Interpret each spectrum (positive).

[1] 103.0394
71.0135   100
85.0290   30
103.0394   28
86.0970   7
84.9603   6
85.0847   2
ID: Ion C4H7O3+, likely [M+H]+ of C4H6O3; structure open. (p = 0.90). It comes off at 6.2 min.
Peak assignments: 71.0135 C3H3O2+ (loss of CH4O); 85.0290 C4H5O2+ (loss of H2O); 103.0394 C4H7O3+ precursor

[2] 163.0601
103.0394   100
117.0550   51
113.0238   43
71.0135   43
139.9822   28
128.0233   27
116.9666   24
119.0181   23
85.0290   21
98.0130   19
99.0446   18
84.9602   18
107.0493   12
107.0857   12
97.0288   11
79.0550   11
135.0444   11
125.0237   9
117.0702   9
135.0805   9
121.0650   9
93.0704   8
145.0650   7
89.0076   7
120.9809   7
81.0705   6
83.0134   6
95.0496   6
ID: Ion formula C6H11O5+; adduct and structure open. (p = 1.00). It comes off at 6.2 min.
Peak assignments: 71.0135 C3H3O2+ (loss of C3H8O3); 83.0134 C4H3O2+ (loss of C2H8O3); 85.0290 C4H5O2+ (loss of C2H6O3); 97.0288 C5H5O2+ (loss of CH6O3); 99.0446 C5H7O2+ (loss of CH2O2 + H2O); 103.0394 C4H7O3+ (loss of C2H4O2); 113.0238 C5H5O3+ (loss of CH6O2); 117.0550 C5H9O3+ (loss of CH2O2)

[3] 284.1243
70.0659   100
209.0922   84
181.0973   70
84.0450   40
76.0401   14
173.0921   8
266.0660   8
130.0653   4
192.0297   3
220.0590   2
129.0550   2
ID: Ion C12H18N3O5+, likely [M+H]+ of C12H17N3O5; structure open. (p = 0.90). It comes off at 6.2 min.
Possible structures for C12H17N3O5 [M+H]+ (probability): 16% O=C(O)CNC(=O)C1CCCN1C(=O)C1CCC(=O)N1 (in silico); 6% O=C1CCC(C(=O)NCC(=O)N2CCCC2C(=O)O)N1; 78% not listed
Peak assignments: 70.0659 C4H8N+; 76.0401 C2H6NO2+; 84.0450 C4H6NO+; 130.0653 C9H8N+ (loss of C3H10N2O5); 173.0921 C7H13N2O3+ (loss of C5H5NO2); 181.0973 C9H13N2O2+ (loss of C3H5NO3); 209.0922 C10H13N2O3+ (loss of C2H5NO2)

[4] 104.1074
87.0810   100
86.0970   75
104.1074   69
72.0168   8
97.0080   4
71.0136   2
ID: Ion formula C5H14NO+; adduct and structure open. Class: Organooxygen compounds. (p = 0.99). It comes off at 6.2 min.
Peak assignments: 86.0970 C5H12N+ (loss of H2O); 87.0810 C5H11O+ (loss of NH3); 104.1074 C5H14NO+ precursor

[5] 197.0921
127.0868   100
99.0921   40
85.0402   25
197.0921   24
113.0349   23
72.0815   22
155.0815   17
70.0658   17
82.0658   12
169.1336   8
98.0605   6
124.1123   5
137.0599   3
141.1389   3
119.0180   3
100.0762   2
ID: Ion formula C9H13N2O3+; adduct and structure open. (p = 1.00). It comes off at 6.2 min.
Peak assignments: 70.0658 C4H8N+ (loss of C5H5NO3); 72.0815 C4H10N+ (loss of C5H3NO3); 82.0658 C5H8N+ (loss of C4H5NO3); 85.0402 C3H5N2O+ (loss of C6H8O2); 98.0605 C5H8NO+ (loss of C4H5NO2); 99.0921 C5H11N2+ (loss of C4H2O3); 113.0349 C4H5N2O2+ (loss of C5H8O); 127.0868 C6H11N2O+ (loss of C3H2O2); 155.0815 C7H11N2O2+ (loss of C2H2O); 197.0921 C9H13N2O3+ precursor

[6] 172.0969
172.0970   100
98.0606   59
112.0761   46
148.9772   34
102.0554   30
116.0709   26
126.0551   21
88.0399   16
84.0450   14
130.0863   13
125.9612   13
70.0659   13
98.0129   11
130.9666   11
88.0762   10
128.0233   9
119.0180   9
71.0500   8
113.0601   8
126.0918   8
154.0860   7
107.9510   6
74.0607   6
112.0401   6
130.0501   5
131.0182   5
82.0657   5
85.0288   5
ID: Ion formula C8H14NO3+; adduct and structure open. (p = 1.00). It comes off at 6.2 min.
Peak assignments: 70.0659 C4H8N+ (loss of C4H6O3); 71.0500 C4H7O+ (loss of C4H7NO2); 74.0607 C3H8NO+ (loss of C5H6O2); 82.0657 C5H8N+ (loss of C3H6O3); 84.0450 C4H6NO+ (loss of C4H8O2); 85.0288 C4H5O2+ (loss of C4H9NO); 88.0399 C3H6NO2+ (loss of C5H8O); 88.0762 C4H10NO+ (loss of C4H4O2); 98.0606 C5H8NO+ (loss of C3H6O2); 102.0554 C4H8NO2+ (loss of C4H6O); 112.0401 C5H6NO2+ (loss of C3H8O); 112.0761 C6H10NO+ (loss of C2H4O2); 113.0601 C6H9O2+ (loss of C2H5NO); 116.0709 C5H10NO2+ (loss of C3H4O); 126.0551 C6H8NO2+ (loss of C2H6O); 126.0918 C7H12NO+ (loss of CH2O2); 130.0501 C5H8NO3+ (loss of C3H6); 130.0863 C6H12NO2+ (loss of C2H2O); 154.0860 C8H12NO2+ (loss of H2O); 172.0970 C8H14NO3+ precursor

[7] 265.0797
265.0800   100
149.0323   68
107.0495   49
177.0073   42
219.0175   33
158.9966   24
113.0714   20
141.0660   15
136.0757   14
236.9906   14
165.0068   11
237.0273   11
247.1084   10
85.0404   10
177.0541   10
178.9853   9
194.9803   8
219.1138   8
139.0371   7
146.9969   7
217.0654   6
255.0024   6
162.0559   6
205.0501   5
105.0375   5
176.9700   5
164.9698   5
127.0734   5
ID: Ion C10H14N2NaO5+, likely [M+Na]+ of C10H14N2O5; structure open. (p = 0.94). It comes off at 6.3 min.
Possible structures for C10H14N2O5 [M+Na]+ (probability): 13% Thymidine, Cc1cn(C2CC(O)C(CO)O2)c(=O)[nH]c1=O; 87% not listed
Peak assignments: 85.0404 C3H5N2O+ (loss of C7H9NaO4); 107.0495 C7H7O+ (loss of C3H7N2NaO4); 113.0714 C5H9N2O+ (loss of C5H5NaO4); 136.0757 C8H10NO+ (loss of C2H4NNaO4); 139.0371 C5H8NaO3+ (loss of C5H6N2O2); 141.0660 C6H9N2O2+ (loss of C4H5NaO3); 149.0323 C5H6N2NaO2+ (loss of C5H8O3); 162.0559 C9H8NO2+ (loss of CH6NNaO3); 177.0541 C10H9O3+ (loss of H5N2NaO2); 265.0800 C10H14N2NaO5+ precursor

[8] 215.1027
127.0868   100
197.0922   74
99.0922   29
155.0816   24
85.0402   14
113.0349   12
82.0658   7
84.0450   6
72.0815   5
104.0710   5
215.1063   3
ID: Ion C9H15N2O4+, likely [M+H]+ of C9H14N2O4; structure open. Class: Carboxylic acids and derivatives. (p = 0.98). It comes off at 6.4 min.
Possible structures for C9H14N2O4 [M+H]+ (probability): 10% Cairomycin A, CC(C)C1NC(=O)C(CC(=O)O)NC1=O; 90% not listed
Peak assignments: 72.0815 C4H10N+ (loss of C5H5NO4); 82.0658 C5H8N+ (loss of C4H7NO4); 84.0450 C4H6NO+ (loss of C5H9NO3); 85.0402 C3H5N2O+ (loss of C6H10O3); 99.0922 C5H11N2+ (loss of C4H4O4); 104.0710 C4H10NO2+ (loss of C5H5NO2); 113.0349 C4H5N2O2+ (loss of C5H10O2); 127.0868 C6H11N2O+ (loss of C3H4O3); 155.0816 C7H11N2O2+ (loss of C2H4O2); 197.0922 C9H13N2O3+ (loss of H2O)

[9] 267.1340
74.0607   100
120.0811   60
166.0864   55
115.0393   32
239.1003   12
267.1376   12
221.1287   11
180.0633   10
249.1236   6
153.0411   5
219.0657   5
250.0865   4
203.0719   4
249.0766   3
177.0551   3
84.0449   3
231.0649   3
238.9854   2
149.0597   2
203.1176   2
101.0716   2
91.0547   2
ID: Ion C13H19N2O4+, likely [M+H]+ of C13H18N2O4; structure open. (p = 0.95). It comes off at 6.4 min.
Possible structures for C13H18N2O4 [M+H]+ (probability): 10% H-Thr-Phe-OH, CC(O)C(N)C(=O)NC(Cc1ccccc1)C(=O)O; 90% not listed
Peak assignments: 74.0607 C3H8NO+ (loss of C10H11NO3); 115.0393 C5H7O3+ (loss of C8H12N2O); 120.0811 C8H10N+ (loss of C5H9NO4); 166.0864 C9H12NO2+ (loss of C4H7NO2); 221.1287 C12H17N2O2+ (loss of CH2O2); 249.1236 C13H17N2O3+ (loss of H2O); 267.1376 C13H19N2O4+ precursor

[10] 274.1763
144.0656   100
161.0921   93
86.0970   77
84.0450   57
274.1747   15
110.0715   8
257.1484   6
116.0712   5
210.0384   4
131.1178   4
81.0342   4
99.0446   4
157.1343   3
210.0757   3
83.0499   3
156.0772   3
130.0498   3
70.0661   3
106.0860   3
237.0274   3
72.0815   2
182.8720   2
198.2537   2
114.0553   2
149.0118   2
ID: Ion C12H24N3O4+, likely [M+H]+ of C12H23N3O4; structure open. (p = 0.99). It comes off at 6.4 min.
Possible structures for C12H23N3O4 [M+H]+ (probability): 13% COC(=O)C(CCC(N)=O)NC(=O)C(N)CC(C)C (in silico); 5% CCC(C)C(N)C(=O)NC(CCC(N)=O)C(=O)OC (in silico); 82% not listed
Peak assignments: 84.0450 C4H6NO+ (loss of C8H18N2O3); 86.0970 C5H12N+ (loss of C7H12N2O4); 110.0715 C5H8N3+ (loss of C7H16O4); 116.0712 C5H10NO2+ (loss of C7H14N2O2); 144.0656 C6H10NO3+ (loss of C6H14N2O); 161.0921 C6H13N2O3+ (loss of C6H11NO); 274.1747 C12H24N3O4+ precursor

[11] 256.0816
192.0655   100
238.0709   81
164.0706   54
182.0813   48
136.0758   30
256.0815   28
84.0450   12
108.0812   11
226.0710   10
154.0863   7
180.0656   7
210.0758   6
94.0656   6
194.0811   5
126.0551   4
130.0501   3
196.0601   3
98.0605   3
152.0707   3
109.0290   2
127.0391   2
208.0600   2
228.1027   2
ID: Ion formula C11H14NO6+; adduct and structure open. (p = 0.99). It comes off at 6.4 min.
Peak assignments: 84.0450 C4H6NO+ (loss of C7H8O5); 94.0656 C6H8N+ (loss of C5H6O6); 108.0812 C7H10N+ (loss of C4H4O6); 126.0551 C6H8NO2+ (loss of C5H6O4); 136.0758 C8H10NO+ (loss of C3H4O5); 154.0863 C8H12NO2+ (loss of C3H2O4); 164.0706 C9H10NO2+ (loss of C2H4O4); 180.0656 C9H10NO3+ (loss of C2H4O3); 182.0813 C9H12NO3+ (loss of C2H2O3); 192.0655 C10H10NO3+ (loss of CH2O2 + H2O); 194.0811 C10H12NO3+ (loss of CH2O3); 210.0758 C10H12NO4+ (loss of CH2O2); 226.0710 C10H12NO5+ (loss of CH2O); 238.0709 C11H12NO5+ (loss of H2O); 256.0815 C11H14NO6+ precursor

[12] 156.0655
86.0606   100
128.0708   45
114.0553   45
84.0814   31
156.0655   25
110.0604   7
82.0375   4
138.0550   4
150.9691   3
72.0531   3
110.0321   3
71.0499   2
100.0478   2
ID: Ion formula C7H10NO3+; adduct and structure open. (p = 1.00). It comes off at 6.5 min.
Possible structures for C7H11NO4 [M+H-H2O]+ (probability): 30% Oxaceprol, CC(=O)N1CC(O)CC1C(=O)O; 70% not listed
Peak assignments: 84.0814 C5H10N+ (loss of C2O3); 86.0606 C4H8NO+ (loss of C3H2O2); 110.0604 C6H8NO+ (loss of CH2O2); 114.0553 C5H8NO2+ (loss of C2H2O); 128.0708 C6H10NO2+ (loss of CO); 156.0655 C7H10NO3+ precursor

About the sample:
Species named by the depositors: Streptomyces
Instrument: Q Exactive
Sample metadata: extract: methanol; genotype: wild type
Project: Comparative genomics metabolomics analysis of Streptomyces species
